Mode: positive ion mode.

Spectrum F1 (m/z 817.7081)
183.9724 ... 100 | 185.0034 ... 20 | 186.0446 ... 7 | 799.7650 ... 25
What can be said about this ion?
Unknown. RT 4586 s.

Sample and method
Source: Homo sapiens
Instrument: LTQ Orbitrap Velos
Treatment: icMERS-CoV infection
Material: primary lung fibroblasts
Method: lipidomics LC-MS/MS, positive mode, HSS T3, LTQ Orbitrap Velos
Time: 24 h
Title: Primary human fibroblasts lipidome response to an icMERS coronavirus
